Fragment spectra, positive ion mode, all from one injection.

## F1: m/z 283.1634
283.1628 (999, precursor), 266.1023 (17), 265.1165 (38), 248.0920 (15), 247.1434 (13), 238.1070 (10, C10H17NNaO4+ (C2H7N lost)), 237.1239 (18), 221.1627 (11, C11H22N2NaO+ (CH2O3 lost)), 221.1276 (16, C10H18N2NaO2+ (C2H6O2 lost)), 220.0975 (16), 184.1445 (38), 178.0865 (11, C10H12NO2+ (C2H12NNaO2 lost)), 169.1332 (12), 166.2094 (9), 161.0960 (10, C11H13O+ (CH11N2NaO3 lost)), 145.8154 (9), 141.1024 (16, C7H13N2O+ (C5H11NaO3 lost)), 132.1023 (192, C6H14NO2+ (C6H10NNaO2 lost)), 121.0650 (10, C8H9O+ (C4H15N2NaO3 lost)), 84.0814 (12, C5H10N+ (C7H14NNaO4 lost))
Assignment: Composition C12H24N2NaO4+; not identified further. Another ion of the same compound would help confirm this. (p = 0.97). It comes off at 101 s.

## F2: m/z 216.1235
216.1228 (182, precursor), 198.1127 (999, C10H16NO3+ (H2O lost)), 198.0762 (36), 180.1018 (60, C10H14NO2+ (2 H2O lost)), 170.1177 (463, C9H16NO2+ (CH2O2 lost)), 170.0821 (23), 152.0713 (16), 102.0918 (36), 84.0815 (75, C5H10N+ (C5H8O4 lost))
Assignment: Ion C10H18NO4+, likely [M+H]+ of C10H17NO4; structure open. (p = 0.92). It comes off at 105 s.

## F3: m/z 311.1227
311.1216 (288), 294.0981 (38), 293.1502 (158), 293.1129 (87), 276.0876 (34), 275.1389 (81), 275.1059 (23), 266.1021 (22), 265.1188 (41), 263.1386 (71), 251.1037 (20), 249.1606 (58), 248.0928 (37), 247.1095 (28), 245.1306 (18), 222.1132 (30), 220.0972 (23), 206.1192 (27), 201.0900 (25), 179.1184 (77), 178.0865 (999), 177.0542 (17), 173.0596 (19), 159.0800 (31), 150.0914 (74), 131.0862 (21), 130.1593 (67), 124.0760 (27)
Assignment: No confident match or formula. It comes off at 134 s.

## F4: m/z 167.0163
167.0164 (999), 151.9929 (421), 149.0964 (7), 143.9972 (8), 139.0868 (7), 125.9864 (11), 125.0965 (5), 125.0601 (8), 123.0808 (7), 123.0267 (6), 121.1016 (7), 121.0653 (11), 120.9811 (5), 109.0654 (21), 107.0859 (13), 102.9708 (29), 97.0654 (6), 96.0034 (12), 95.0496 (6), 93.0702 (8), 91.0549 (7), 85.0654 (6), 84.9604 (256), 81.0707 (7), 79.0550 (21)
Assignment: Unknown. It comes off at 140 s.

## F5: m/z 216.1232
216.1232 (144, precursor), 199.0967 (11), 198.1128 (999, C10H16NO3+ (H2O lost)), 181.0862 (14), 180.1022 (20), 170.1178 (481, C9H16NO2+ (CH2O2 lost)), 163.0755 (14), 157.1060 (15), 156.1021 (19), 139.0754 (16), 121.0649 (13), 115.0394 (11), 102.0919 (68, C5H12NO+ (C5H6O3 lost)), 100.0761 (18), 93.0702 (16), 87.0446 (14), 84.0815 (90, C5H10N+ (C5H8O4 lost))
Assignment: Ion C10H18NO4+, likely [M+H]+ of C10H17NO4; structure open. (p = 0.92). It comes off at 146 s.

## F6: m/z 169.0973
169.0971 (999, precursor), 152.0706 (13), 151.0949 (26), 151.0759 (46), 133.0647 (21), 126.0918 (47, C7H12NO+ (HNCO lost)), 125.0599 (24, C7H9O2+ (CH4N2 lost)), 123.0807 (79), 123.0439 (18, C7H7O2+ (CH6N2 lost)), 113.0349 (51, C4H5N2O2+ (C4H8 lost)), 112.0762 (185, C6H10NO+ (C2H3NO lost)), 111.0809 (34, C7H11O+ (CH2N2O lost)), 111.0444 (14, C6H7O2+ (C2H6N2 lost)), 110.0603 (13), 109.0653 (106, C7H9O+ (CH4N2O lost)), 107.0860 (13), 105.0702 (24), 101.0351 (349, C3H5N2O2+ (C5H8 lost)), 98.0969 (40, C6H12N+ (C2HNO2 lost)), 97.0650 (13), 95.0863 (49, C7H11+ (CH2N2O2 lost)), 95.0495 (27, C6H7O+ (C2H6N2O lost)), 93.0703 (22, C7H9+ (CH4N2O2 lost)), 86.0971 (123, C5H12N+ (C3HNO2 lost)), 85.0403 (21, C3H5N2O+ (C5H8O lost)), 84.0814 (133, C5H10N+ (C3H3NO2 lost)), 81.0706 (64, C6H9+ (C2H4N2O2 lost)), 79.0547 (17, C6H7+ (C2H6N2O2 lost))
Assignment: Composition C8H13N2O2+; not identified further. (p = 0.97). It comes off at 146 s.

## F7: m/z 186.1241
169.0974 (306, C8H13N2O2+ (NH3 lost)), 168.0657 (15), 143.1181 (999, C7H15N2O+ (HNCO lost)), 112.0761 (11), 101.0352 (22), 86.0971 (237, C5H12N+ (C3H4N2O2 lost))
Assignment: Composition C8H16N3O2+; not identified further. Another ion of the same compound would help confirm this. (p = 0.91). It comes off at 146 s.

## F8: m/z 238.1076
238.1073 (548, precursor), 220.1687 (20), 220.1333 (53), 220.0970 (931, C12H14NO3+ (H2O lost)), 220.0621 (35), 210.1129 (43, C11H16NO3+ (CO lost)), 202.1233 (24), 202.0867 (204, C12H12NO2+ (2 H2O lost)), 194.0806 (18), 193.0602 (15), 192.1022 (999, C11H14NO2+ (CH2O2 lost)), 179.0845 (20), 179.0703 (142, C10H11O3+ (C2H5NO lost)), 178.0862 (106, C10H12NO2+ (C2H4O2 lost)), 176.1429 (18), 174.0914 (149, C11H12NO+ (CH2O2 + H2O lost)), 164.1073 (147, C10H14NO+ (C2H2O3 lost)), 164.0708 (21), 150.0919 (22), 148.0763 (16), 146.0967 (48, C10H12N+ (C2H4O4 lost)), 146.0600 (16), 137.0599 (100, C8H9O2+ (C4H7NO2 lost)), 136.0754 (24), 133.0650 (47, C9H9O+ (C3H7NO3 lost)), 131.0731 (30), 93.0703 (19), 84.0815 (27)
Assignment: Composition C12H16NO4+; not identified further. (p = 1.00). It comes off at 147 s.

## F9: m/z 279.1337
279.1362 (999, precursor), 262.1070 (92), 261.1612 (69), 261.1252 (347, C14H17N2O3+ (H2O lost)), 261.0915 (30), 247.1082 (28, C13H15N2O3+ (CH4O lost)), 244.0982 (64, C14H14NO3+ (H2O + NH3 lost)), 243.1138 (83, C14H15N2O2+ (2 H2O lost)), 235.1810 (40), 235.1093 (76, C12H15N2O3+ (C2H4O lost)), 234.1136 (59, C13H16NO3+ (CH3NO lost)), 233.1302 (119, C13H17N2O2+ (CH2O2 lost)), 217.1351 (31, C13H17N2O+ (CH2O3 lost)), 216.1025 (112, C13H14NO2+ (CH5NO2 lost)), 215.1211 (27), 187.0758 (39, C12H11O2+ (C2H8N2O2 lost)), 176.0711 (40, C10H10NO2+ (C4H9NO2 lost)), 171.0820 (32, C12H11O+ (C2H8N2O3 lost)), 166.0872 (32, C9H12NO2+ (C5H7NO2 lost)), 162.0556 (32, C9H8NO2+ (C5H11NO2 lost)), 159.0815 (29, C11H11O+ (C3H8N2O3 lost)), 149.0245 (44, C8H5O3+ (C6H14N2O lost)), 145.1019 (49, C11H13+ (C3H6N2O4 lost)), 131.0862 (36, C10H11+ (C4H8N2O4 lost)), 124.0764 (31, C7H10NO+ (C7H9NO3 lost)), 99.0451 (29, C5H7O2+ (C9H12N2O2 lost)), 93.0708 (33, C7H9+ (C7H10N2O4 lost)), 79.0553 (32, C6H7+)
Assignment: Ion formula probably C14H19N2O4+. (p = 0.60). It comes off at 148 s.

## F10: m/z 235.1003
235.1002 (193, precursor), 217.1323 (23), 217.0896 (999, C10H17O3S+ (H2O lost)), 199.0793 (17), 189.0934 (54), 181.0686 (22), 171.0815 (13), 155.0527 (10), 153.0742 (10), 149.0969 (16), 147.0807 (12), 146.0605 (16), 139.0579 (19), 131.0165 (64, C5H7O2S+ (C5H12O2 lost)), 129.0371 (27), 123.0810 (18), 119.0861 (23), 107.0862 (13), 105.0705 (19), 103.0218 (59, C4H7OS+ (C6H12O3 lost)), 98.0969 (14), 97.0654 (15), 95.0497 (22), 93.0705 (12), 91.0548 (10), 85.0656 (10), 85.0113 (133, C4H5S+ (C6H14O4 lost)), 79.0549 (12)
Assignment: Ion C10H19O4S+, likely [M+H]+ of C10H18O4S; structure open. (p = 0.83). It comes off at 153 s.

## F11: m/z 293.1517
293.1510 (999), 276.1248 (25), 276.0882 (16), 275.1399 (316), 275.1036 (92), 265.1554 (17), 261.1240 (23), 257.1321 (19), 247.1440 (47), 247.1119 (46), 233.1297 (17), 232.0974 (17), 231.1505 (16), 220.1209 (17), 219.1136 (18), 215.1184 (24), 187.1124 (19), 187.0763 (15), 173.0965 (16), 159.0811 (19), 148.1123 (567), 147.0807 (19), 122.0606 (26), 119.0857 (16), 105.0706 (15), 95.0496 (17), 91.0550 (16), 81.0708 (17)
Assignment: Unknown. It comes off at 155 s.

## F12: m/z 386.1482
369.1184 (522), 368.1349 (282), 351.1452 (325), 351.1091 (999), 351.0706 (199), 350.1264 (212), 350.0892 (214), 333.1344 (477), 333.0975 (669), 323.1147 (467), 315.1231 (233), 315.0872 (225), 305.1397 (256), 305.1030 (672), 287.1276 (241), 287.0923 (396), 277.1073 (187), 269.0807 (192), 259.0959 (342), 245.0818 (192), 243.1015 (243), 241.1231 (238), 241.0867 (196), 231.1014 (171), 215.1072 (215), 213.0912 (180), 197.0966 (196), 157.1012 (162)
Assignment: No confident match or formula. It comes off at 157 s.

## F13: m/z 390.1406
372.1535 (234), 355.1395 (273), 355.1028 (999, C16H19O9+ (H2O + NH3 lost)), 337.1291 (515), 337.0921 (870, C16H17O8+ (2 H2O + NH3 lost)), 327.1073 (296), 319.1180 (426), 319.0816 (455, C16H15O7+ (H9NO3 lost)), 309.1331 (272), 309.0975 (791, C15H17O7+ (CH7NO3 lost)), 291.1231 (271), 291.0864 (574), 281.1016 (261), 273.1129 (311), 263.0918 (333, C14H15O5+ (C2H9NO5 lost)), 249.0764 (324, C13H13O5+ (C3H11NO5 lost)), 247.0968 (279, C14H15O4+ (C2H9NO6 lost)), 245.1173 (214), 245.0813 (342, C14H13O4+ (C2H11NO6 lost)), 235.0963 (203), 231.0655 (225, C13H11O4+ (C3H13NO6 lost)), 217.0863 (322, C13H13O3+ (C3H11NO7 lost)), 203.0708 (201, C12H11O3+ (C4H13NO7 lost)), 201.0920 (213, C13H13O2+ (C3H11NO8 lost)), 189.0914 (230, C12H13O2+), 179.0707 (188, C10H11O3+), 177.0908 (194), 167.0708 (292, C9H11O3+)
Assignment: Ion C16H24NO10+, likely [M+NH4]+ of C16H20O10; structure open. (p = 0.98). It comes off at 158 s.

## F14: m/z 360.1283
343.1395 (257), 343.1028 (524, C15H19O9+ (NH3 lost)), 325.1290 (772), 325.0923 (999, C15H17O8+ (H2O + NH3 lost)), 307.1184 (788), 307.0819 (643, C15H15O7+ (2 H2O + NH3 lost)), 297.0979 (451, C14H17O7+ (CH5NO2 lost)), 289.1073 (429), 289.0714 (225, C15H13O6+ (H9NO3 lost)), 279.1232 (375), 279.0869 (791, C14H15O6+ (CH7NO3 lost)), 261.1116 (654), 261.0784 (489), 251.0909 (387), 243.1027 (219), 235.0976 (249, C13H15O4+ (C2H7NO5 lost)), 233.1176 (223, C14H17O3+ (CH5NO6 lost)), 233.0814 (461, C13H13O4+ (C2H9NO5 lost)), 217.0872 (233, C13H13O3+ (C2H9NO6 lost)), 215.1075 (309, C14H15O2+ (CH7NO7 lost)), 215.0708 (226, C13H11O3+ (C2H11NO6 lost)), 205.0865 (207, C12H13O3+ (C3H9NO6 lost)), 191.0706 (226, C11H11O3+ (C4H11NO6 lost)), 189.0920 (244, C12H13O2+ (C3H9NO7 lost)), 187.0768 (213, C12H11O2+ (C3H11NO7 lost)), 147.0805 (216, C10H11O+), 145.1016 (220, C11H13+), 87.0448 (240, C4H7O2+)
Assignment: Ion C15H22NO9+, likely [M+NH4]+ of C15H18O9; structure open. (p = 0.98). It comes off at 159 s.

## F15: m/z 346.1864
346.1867 (999, precursor), 329.1225 (24), 328.1761 (188, C16H26NO6+ (H2O lost)), 311.1123 (44), 311.0760 (18), 302.2112 (14), 293.1379 (15), 293.1021 (48), 293.0669 (15), 283.1177 (21), 283.0811 (15), 275.0914 (30), 265.1074 (37, C14H17O5+ (C2H11NO2 lost)), 265.0716 (14), 247.0968 (38, C14H15O4+ (C2H13NO3 lost)), 241.1072 (17, C12H17O5+ (C4H11NO2 lost)), 236.1495 (212, C10H22NO5+ (C6H6O2 lost)), 229.0866 (15, C14H13O3+ (C2H15NO4 lost)), 219.1021 (19, C13H15O3+ (C3H13NO4 lost)), 218.1389 (39, C10H20NO4+ (C6H8O3 lost)), 205.0862 (23), 201.0916 (14, C13H13O2+ (C3H15NO5 lost)), 191.0704 (13), 185.0814 (52, C9H13O4+ (C7H15NO3 lost)), 177.0911 (14, C11H13O2+ (C5H15NO5 lost)), 144.1021 (77, C7H14NO2+), 111.0445 (163, C6H7O2+), 83.0498 (26, C5H7O+)
Assignment: Ion C16H28NO7+, likely [M+H]+ of C16H27NO7; structure open. (p = 0.78). It comes off at 160 s.

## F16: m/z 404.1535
387.1275 (284), 386.1714 (221), 369.1187 (999, C17H21O9+ (H2O + NH3 lost)), 369.0805 (284), 351.1453 (413), 351.1075 (926), 351.0710 (233), 341.1226 (271), 333.1347 (348), 333.0973 (746, C17H17O7+ (H9NO3 lost)), 323.1133 (830, C16H19O7+ (CH7NO3 lost)), 323.0766 (331, C15H15O8+ (C2H11NO2 lost)), 315.0869 (276, C17H15O6+ (H11NO4 lost)), 309.0980 (288, C15H17O7+ (C2H9NO3 lost)), 305.1029 (809, C16H17O6+ (CH9NO4 lost)), 291.0865 (225, C15H15O6+ (C2H11NO4 lost)), 287.1277 (273), 287.0918 (426, C16H15O5+ (CH11NO5 lost)), 277.1075 (398, C15H17O5+ (C2H9NO5 lost)), 263.0924 (271, C14H15O5+ (C3H11NO5 lost)), 259.0973 (443, C15H15O4+ (C2H11NO6 lost)), 245.0817 (218, C14H13O4+ (C3H13NO6 lost)), 243.1024 (247, C15H15O3+ (C2H11NO7 lost)), 235.0969 (220, C13H15O4+ (C4H11NO6 lost)), 217.0869 (216, C13H13O3+ (C4H13NO7 lost)), 203.1080 (225, C13H15O2+), 163.0756 (236, C10H11O2+), 147.0809 (239, C10H11O+)
Assignment: Ion C17H26NO10+, likely [M+NH4]+ of C17H22O10; structure open. (p = 0.97). It comes off at 163 s.

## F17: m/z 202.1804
202.1804 (999, precursor), 184.1698 (16), 184.1055 (14), 166.0950 (7), 146.1176 (9), 142.1592 (618, C9H20N+ (C2H4O2 lost)), 100.1126 (210, C6H14N+ (C5H10O2 lost)), 100.0480 (11), 99.0446 (15), 98.0607 (20), 86.0971 (36, C5H12N+ (C6H12O2 lost))
Assignment: Ion C11H24NO2+, likely [M+H]+ of C11H23NO2; structure open. Class: Carboxylic acids and derivatives. (p = 0.98). It comes off at 164 s.

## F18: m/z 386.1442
369.1157 (527), 368.1354 (282, C17H22NO8+ (H2O lost)), 351.1449 (746), 351.1081 (999, C17H19O8+ (H2O + NH3 lost)), 350.1249 (245, C17H20NO7+ (2 H2O lost)), 333.1344 (455), 333.0981 (663, C17H17O7+ (2 H2O + NH3 lost)), 323.1115 (368), 315.1241 (265), 315.0871 (247, C17H15O6+ (H9NO3 lost)), 305.1391 (258), 305.1029 (684, C16H17O6+ (CH7NO3 lost)), 291.1240 (190, C16H19O5+ (CH5NO4 lost)), 287.1283 (364), 287.0919 (525, C16H15O5+ (CH9NO4 lost)), 277.1092 (187, C15H17O5+ (C2H7NO4 lost)), 269.1180 (238), 259.1340 (215, C16H19O3+ (CH5NO6 lost)), 259.0968 (449, C15H15O4+ (C2H9NO5 lost)), 245.1180 (273, C15H17O3+ (C2H7NO6 lost)), 241.0867 (253, C15H13O3+ (C2H11NO6 lost)), 231.1017 (202, C14H15O3+ (C3H9NO6 lost)), 215.1081 (187, C14H15O2+ (C3H9NO7 lost)), 213.0918 (233, C14H13O2+ (C3H11NO7 lost)), 201.0916 (176, C13H13O2+ (C4H11NO7 lost)), 189.0918 (205, C12H13O2+ (C5H11NO7 lost)), 173.0969 (206, C12H13O+), 161.0971 (172, C11H13O+)
Assignment: Composition C17H24NO9+; not identified further. (p = 1.00). It comes off at 165 s.

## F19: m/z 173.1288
173.1286 (263, precursor), 156.1021 (209, C8H14NO2+ (NH3 lost)), 127.0755 (12), 112.0762 (999, C6H10NO+ (C2H7NO lost)), 97.0654 (15), 86.0971 (44, C5H12N+ (C3H5NO2 lost)), 84.0814 (16)
Assignment: Ion C8H17N2O2+, likely [M+H]+ of C8H16N2O2; structure open. (p = 0.85). It comes off at 165 s.

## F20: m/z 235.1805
235.1819 (273, precursor), 217.1362 (33), 217.0984 (13), 217.0500 (14), 203.1176 (27), 190.1234 (12), 189.0907 (24), 175.1119 (11), 175.0754 (11), 173.1079 (19), 161.0963 (18), 147.0808 (18), 145.1018 (14), 143.0859 (14), 135.0812 (11), 133.1016 (13), 133.0653 (11), 119.0860 (14), 109.0654 (10), 105.0705 (11), 93.0707 (11), 91.0548 (12), 86.0971 (999, C5H12N+ (C9H11NO lost))
Assignment: Ion C14H23N2O+, likely [M+H]+ of C14H22N2O; structure open. (p = 0.97). It comes off at 168 s.

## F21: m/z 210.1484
210.1489 (999, precursor), 192.1392 (115, C12H18NO+ (H2O lost)), 192.1017 (94), 192.0653 (35), 178.1007 (20), 178.0873 (81), 168.1015 (20), 168.0653 (22), 164.1436 (30, C11H18N+ (CH2O2 lost)), 164.1071 (43, C10H14NO+ (C2H6O lost)), 164.0706 (33), 150.1291 (26, C10H16N+ (C2H4O2 lost)), 150.0912 (29, C9H12NO+ (C3H8O lost)), 136.0756 (33, C8H10NO+ (C4H10O lost)), 131.0486 (23), 128.1433 (35, C8H18N+ (C4H2O2 lost)), 124.0757 (26, C7H10NO+ (C5H10O lost)), 123.0807 (22, C8H11O+ (C4H9NO lost)), 121.1015 (23, C9H13+ (C3H7NO2 lost)), 117.0917 (22, C6H13O2+ (C6H7N lost)), 107.0859 (47, C8H11+ (C4H9NO2 lost)), 105.0702 (23, C8H9+ (C4H11NO2 lost)), 103.0761 (19, C5H11O2+ (C7H9N lost)), 93.0702 (20, C7H9+ (C5H11NO2 lost)), 91.0547 (21, C7H7+ (C5H13NO2 lost)), 86.0973 (26, C5H12N+ (C7H8O2 lost)), 84.0814 (49, C5H10N+ (C7H10O2 lost)), 81.0338 (24, C5H5O+ (C7H15NO lost))
Assignment: Composition C12H20NO2+; not identified further. (p = 1.00). It comes off at 169 s.

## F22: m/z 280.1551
280.1549 (979, precursor), 262.1441 (999, C15H20NO3+ (H2O lost)), 262.1107 (29), 262.0712 (17), 248.0926 (10), 244.1331 (62), 244.0977 (16), 234.1488 (45), 234.1122 (24), 227.1267 (20), 218.1545 (48, C14H20NO+ (CH2O3 lost)), 216.1382 (11), 216.1021 (24), 178.0862 (10), 167.0822 (13), 164.0706 (20), 144.0811 (15), 138.0550 (14)
Assignment: Composition C15H22NO4+; not identified further. (p = 0.99). It comes off at 171 s.

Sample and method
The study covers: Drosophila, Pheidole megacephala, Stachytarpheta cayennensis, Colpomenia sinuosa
MS platform: Q Exactive
Latitude and longitude as deposited: 21.64 N, 158.07 W
Method: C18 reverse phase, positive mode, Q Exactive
Extract: methanol (100%)
Material: seawater dissolved organic matter
Study: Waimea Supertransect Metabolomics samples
